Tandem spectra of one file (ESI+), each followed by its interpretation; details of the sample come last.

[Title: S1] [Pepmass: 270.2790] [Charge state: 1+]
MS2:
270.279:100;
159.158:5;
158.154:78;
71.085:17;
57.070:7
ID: C17H36NO+; most likely C17H35NO as [M+H]+. No structure assigned. Elutes at 1245 s.
Ranked candidates for C17H35NO [M+H]+: N,N-bis(2-ethylhexyl)formamide, CCCCC(CC)CN(C=O)CC(CC)CCCC 28%; N,N-dioctylformamide, CCCCCCCCN(C=O)CCCCCCCC 6%; N-octylnonanamide, CCCCCCCCNC(=O)CCCCCCCC 4%; not listed 62%

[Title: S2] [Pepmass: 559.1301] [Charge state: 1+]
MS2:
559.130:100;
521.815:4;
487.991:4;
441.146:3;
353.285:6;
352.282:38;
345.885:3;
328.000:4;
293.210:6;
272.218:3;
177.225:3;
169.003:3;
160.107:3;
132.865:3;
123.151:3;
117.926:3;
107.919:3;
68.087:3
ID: No confident match or formula. Elutes at 1266 s.

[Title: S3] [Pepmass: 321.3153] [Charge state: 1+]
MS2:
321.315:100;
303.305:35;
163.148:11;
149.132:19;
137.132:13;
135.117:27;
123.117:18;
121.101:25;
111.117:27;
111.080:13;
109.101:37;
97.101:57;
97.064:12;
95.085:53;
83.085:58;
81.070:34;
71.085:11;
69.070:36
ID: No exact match. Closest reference: FA 18:1 ([M+H-H2O]+ 265.2526), shifted by +56.0626 (+C4H8). (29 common, 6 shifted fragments) Ion formula C22H41O+. Likely change: C4H8 more (longer chain). Elutes at 1329 s.

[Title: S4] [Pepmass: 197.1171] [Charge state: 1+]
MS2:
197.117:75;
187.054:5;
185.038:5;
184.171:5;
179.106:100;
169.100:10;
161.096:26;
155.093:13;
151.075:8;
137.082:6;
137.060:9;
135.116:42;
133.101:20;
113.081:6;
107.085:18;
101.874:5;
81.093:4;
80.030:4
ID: [M+H]+ of C11H16O3. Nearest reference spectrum Loliolide, CC1(C)CC(O)CC2(C)OC(=O)C=C12; the fit is partial, so an isomer is as likely. Elutes at 1520 s.

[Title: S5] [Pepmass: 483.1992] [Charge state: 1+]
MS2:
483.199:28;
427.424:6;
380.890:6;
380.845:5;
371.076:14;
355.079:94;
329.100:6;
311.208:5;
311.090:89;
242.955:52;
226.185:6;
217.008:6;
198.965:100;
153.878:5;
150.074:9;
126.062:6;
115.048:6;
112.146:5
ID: No confident match or formula. Elutes at 1386 s.

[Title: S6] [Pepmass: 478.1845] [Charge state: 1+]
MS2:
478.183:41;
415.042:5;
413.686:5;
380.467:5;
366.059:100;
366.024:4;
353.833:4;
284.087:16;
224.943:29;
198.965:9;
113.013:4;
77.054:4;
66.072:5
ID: No annotation. Elutes at 1433 s.

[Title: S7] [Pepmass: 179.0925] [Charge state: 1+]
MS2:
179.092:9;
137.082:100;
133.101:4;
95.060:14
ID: The ion is C8H11N4O+. Elutes at 1538 s.

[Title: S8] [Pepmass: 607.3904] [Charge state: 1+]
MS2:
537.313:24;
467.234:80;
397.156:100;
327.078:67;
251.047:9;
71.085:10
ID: C38H56O4P+; most likely C38H55O4P as [M+H]+. No structure assigned. Elutes at 1460 s.
Ranked candidates for C38H55O4P [M+H]+: CCC(C)(C)c1ccc(OP(=O)(Oc2ccccc2)Oc2ccc(C(C)(C)CC)cc2C(C)(C)CC)c(C(C)(C)CC)c1 (in silico) 11%; CCC(C)(C)c1ccc(OP(=O)(Oc2ccc(C(C)(C)CC)cc2)Oc2ccc(C(C)(C)CC)cc2C(C)(C)CC)cc1 (in silico) 5%; not listed 84%

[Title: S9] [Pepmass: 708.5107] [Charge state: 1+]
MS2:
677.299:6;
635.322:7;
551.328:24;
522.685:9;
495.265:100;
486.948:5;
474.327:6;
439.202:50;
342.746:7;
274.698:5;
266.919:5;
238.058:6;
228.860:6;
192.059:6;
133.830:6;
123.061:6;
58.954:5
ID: Unassigned. Elutes at 1384 s.

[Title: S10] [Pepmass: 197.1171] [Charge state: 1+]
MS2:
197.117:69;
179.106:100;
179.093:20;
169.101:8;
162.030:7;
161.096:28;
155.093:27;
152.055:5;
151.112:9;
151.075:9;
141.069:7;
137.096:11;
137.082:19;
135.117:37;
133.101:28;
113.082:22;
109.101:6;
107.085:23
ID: Level 3: C11H16O3 | [M+H]+ | Loliolide or isomer | CC1(C)CC(O)CC2(C)OC(=O)C=C12. Elutes at 1569 s.

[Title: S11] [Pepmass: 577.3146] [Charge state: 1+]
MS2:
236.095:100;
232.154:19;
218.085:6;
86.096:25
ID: Unknown. Elutes at 1409 s.

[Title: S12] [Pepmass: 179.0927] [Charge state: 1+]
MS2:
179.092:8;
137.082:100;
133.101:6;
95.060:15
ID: The ion is C8H11N4O+. Elutes at 1568 s.

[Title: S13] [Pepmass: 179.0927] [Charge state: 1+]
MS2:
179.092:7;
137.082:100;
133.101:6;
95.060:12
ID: The ion is C8H11N4O+. Elutes at 1566 s.

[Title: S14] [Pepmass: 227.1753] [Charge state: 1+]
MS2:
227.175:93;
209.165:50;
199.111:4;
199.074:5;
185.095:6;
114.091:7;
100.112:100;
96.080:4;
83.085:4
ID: The ion is C12H23N2O2+. Elutes at 1510 s.

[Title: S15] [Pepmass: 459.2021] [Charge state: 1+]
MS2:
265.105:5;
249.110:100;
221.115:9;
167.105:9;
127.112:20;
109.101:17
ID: C20H36NaO8S+; most likely C20H36O8S as [M+Na]+. No structure assigned. Elutes at 1340 s.

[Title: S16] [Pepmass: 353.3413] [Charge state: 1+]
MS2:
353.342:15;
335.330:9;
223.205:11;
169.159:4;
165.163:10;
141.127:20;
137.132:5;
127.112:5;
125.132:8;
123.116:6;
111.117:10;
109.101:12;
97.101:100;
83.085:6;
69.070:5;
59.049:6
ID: The ion is C23H45O2+. Elutes at 1261 s.

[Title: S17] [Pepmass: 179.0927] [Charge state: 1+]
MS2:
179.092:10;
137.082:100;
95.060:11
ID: The ion is C8H11N4O+. Elutes at 1506 s.

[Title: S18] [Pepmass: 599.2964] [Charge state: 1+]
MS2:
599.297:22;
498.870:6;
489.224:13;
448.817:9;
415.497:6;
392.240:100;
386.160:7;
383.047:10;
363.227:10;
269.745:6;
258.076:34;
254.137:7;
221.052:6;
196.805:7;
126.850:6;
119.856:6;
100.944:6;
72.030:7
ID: Unknown. Elutes at 1411 s.

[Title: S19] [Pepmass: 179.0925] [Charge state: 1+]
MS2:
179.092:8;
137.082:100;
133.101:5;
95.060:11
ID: The ion is C8H11N4O+. Elutes at 1515 s.

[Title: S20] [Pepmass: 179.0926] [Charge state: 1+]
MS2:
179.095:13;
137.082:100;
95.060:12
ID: The ion is C8H11N4O+. Elutes at 1527 s.

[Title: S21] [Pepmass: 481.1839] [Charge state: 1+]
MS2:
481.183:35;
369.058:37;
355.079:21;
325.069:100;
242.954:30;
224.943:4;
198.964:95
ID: Not annotated. Elutes at 1260 s.

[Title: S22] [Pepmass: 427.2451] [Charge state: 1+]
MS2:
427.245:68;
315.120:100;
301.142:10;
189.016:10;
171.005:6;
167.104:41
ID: C24H36NaO5+; most likely C24H36O5 as [M+Na]+. No structure assigned. Elutes at 1258 s.
Ranked candidates for C24H36O5 [M+Na]+: CCCCC(CC)COC(=O)c1ccccc1C(=O)OCC(CC)CCC(C)=O (in silico) 8%; 2-O-octanoyl 1-O-octyl benzene-1,2-dicarboxylate, CCCCCCCCOC(=O)c1ccccc1C(=O)OC(=O)CCCCCCC 5%; not listed 87%

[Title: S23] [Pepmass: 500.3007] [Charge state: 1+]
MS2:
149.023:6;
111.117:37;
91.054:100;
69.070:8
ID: C29H42NO6+; most likely C29H38O6 as [M+NH4]+. No structure assigned. Elutes at 1238 s.

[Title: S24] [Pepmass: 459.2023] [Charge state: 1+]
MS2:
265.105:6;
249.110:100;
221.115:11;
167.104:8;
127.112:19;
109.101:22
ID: C20H36NaO8S+; most likely C20H36O8S as [M+Na]+. No structure assigned. Elutes at 1341 s.

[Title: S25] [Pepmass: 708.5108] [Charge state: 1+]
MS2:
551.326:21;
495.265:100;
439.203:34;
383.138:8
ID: No confident match or formula. Elutes at 1381 s.

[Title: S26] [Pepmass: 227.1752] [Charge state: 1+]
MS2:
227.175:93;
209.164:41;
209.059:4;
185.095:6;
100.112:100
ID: The ion is C12H23N2O2+. Elutes at 1511 s.

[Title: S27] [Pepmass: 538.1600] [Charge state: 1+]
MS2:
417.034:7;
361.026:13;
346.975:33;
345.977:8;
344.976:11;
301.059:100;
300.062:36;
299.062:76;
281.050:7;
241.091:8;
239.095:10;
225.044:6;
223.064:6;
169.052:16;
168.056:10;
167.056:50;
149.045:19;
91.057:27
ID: No confident match or formula. Elutes at 1446 s.

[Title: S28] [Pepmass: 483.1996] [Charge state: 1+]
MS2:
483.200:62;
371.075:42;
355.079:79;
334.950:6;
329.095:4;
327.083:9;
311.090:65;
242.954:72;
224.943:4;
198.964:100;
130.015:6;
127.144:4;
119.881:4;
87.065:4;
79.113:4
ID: No annotation. Elutes at 1321 s.

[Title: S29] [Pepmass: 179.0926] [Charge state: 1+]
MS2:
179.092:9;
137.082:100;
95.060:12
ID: The ion is C8H11N4O+. Elutes at 1516 s.

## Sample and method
Source given for the study: environmental samples
Instrument: Q Exactive
Preparation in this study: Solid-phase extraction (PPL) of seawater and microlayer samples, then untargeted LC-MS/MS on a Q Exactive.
Sample metadata: material: filter; extract: solid-phase extraction (PPL); setting: seaspray mesocosm
Study: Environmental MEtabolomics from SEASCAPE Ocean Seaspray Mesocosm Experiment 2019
